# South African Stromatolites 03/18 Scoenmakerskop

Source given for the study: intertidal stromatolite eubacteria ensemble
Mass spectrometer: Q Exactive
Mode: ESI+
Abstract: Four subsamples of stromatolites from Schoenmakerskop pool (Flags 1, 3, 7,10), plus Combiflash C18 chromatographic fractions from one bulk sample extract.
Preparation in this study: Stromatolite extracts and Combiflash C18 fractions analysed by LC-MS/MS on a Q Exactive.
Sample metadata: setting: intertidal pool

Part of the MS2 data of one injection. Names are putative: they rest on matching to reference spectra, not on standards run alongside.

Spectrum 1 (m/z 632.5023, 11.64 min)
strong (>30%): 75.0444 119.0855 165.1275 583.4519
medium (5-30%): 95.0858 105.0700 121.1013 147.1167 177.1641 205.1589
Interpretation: Likely formula C42H62O3 ([M+NH4]+, ion C42H66NO3+). Likely class: Prenol lipids. Confidence 0.92.

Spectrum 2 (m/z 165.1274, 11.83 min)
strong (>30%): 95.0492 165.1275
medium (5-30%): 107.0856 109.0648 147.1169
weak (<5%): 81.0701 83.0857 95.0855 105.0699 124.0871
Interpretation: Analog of Cashmeran (CC1C(C)(C)C2=C(C(=O)CCC2)C1(C)C); mass difference -42.0470, -C3H6. That gives C11H16O ([M+H]+). The scaffold is a hypothesis.

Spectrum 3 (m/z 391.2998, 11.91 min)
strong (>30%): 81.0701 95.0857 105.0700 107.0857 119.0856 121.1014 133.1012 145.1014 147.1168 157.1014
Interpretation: Level 4: C28H39O+.

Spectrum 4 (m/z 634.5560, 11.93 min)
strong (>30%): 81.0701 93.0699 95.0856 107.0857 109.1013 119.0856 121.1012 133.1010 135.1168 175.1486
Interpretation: Formula only (level 4): C43H68O2, [M+NH4]+.

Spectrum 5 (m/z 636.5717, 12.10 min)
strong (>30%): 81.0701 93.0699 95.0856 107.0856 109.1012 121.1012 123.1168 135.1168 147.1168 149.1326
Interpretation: Ion formula probably C43H74NO2+. Confidence 0.76.

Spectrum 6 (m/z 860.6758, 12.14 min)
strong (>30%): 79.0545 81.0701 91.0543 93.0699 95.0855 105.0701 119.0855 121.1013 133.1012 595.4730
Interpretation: The ion is C55H90NO6+. Likely class: Glycerolipids. Confidence 1.00.

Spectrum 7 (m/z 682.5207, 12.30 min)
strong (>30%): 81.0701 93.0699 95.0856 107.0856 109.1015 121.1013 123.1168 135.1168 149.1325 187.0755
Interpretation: Likely formula C46H64O3 ([M+NH4]+, ion C46H68NO3+). Likely class: Prenol lipids. Confidence 0.96.

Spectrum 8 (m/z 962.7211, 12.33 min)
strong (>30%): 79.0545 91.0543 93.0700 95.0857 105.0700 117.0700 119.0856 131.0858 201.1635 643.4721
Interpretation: Lipid TG 60:15 (C63H92O6, [M+NH4]+), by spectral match. Only the total of carbons and double bonds is known. Compound class: triacylglycerol.

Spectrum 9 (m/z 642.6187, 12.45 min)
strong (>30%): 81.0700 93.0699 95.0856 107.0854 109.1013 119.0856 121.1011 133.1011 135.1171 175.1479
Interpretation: The ion is C43H80NO2+. Confidence 0.93.

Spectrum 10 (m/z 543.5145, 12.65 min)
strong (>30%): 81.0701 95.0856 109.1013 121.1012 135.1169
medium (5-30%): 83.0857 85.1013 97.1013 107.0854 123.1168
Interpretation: Ion formula probably C37H67O2+. Confidence 0.76.

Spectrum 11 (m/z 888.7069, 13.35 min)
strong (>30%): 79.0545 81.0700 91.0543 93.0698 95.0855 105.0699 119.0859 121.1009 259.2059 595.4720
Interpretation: Level 3: TG 54:10 | C57H90O6 | [M+NH4]+.

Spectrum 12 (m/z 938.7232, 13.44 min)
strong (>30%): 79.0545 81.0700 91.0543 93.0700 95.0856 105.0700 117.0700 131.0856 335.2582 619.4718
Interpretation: Level 3: TG 58:13 | C61H92O6 | [M+NH4]+.

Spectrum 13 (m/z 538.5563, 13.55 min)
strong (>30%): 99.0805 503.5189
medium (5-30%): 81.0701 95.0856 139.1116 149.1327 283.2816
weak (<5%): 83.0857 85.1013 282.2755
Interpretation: Ion C35H72NO2+; neutral C35H71NO2, RDBE 1; structure open.
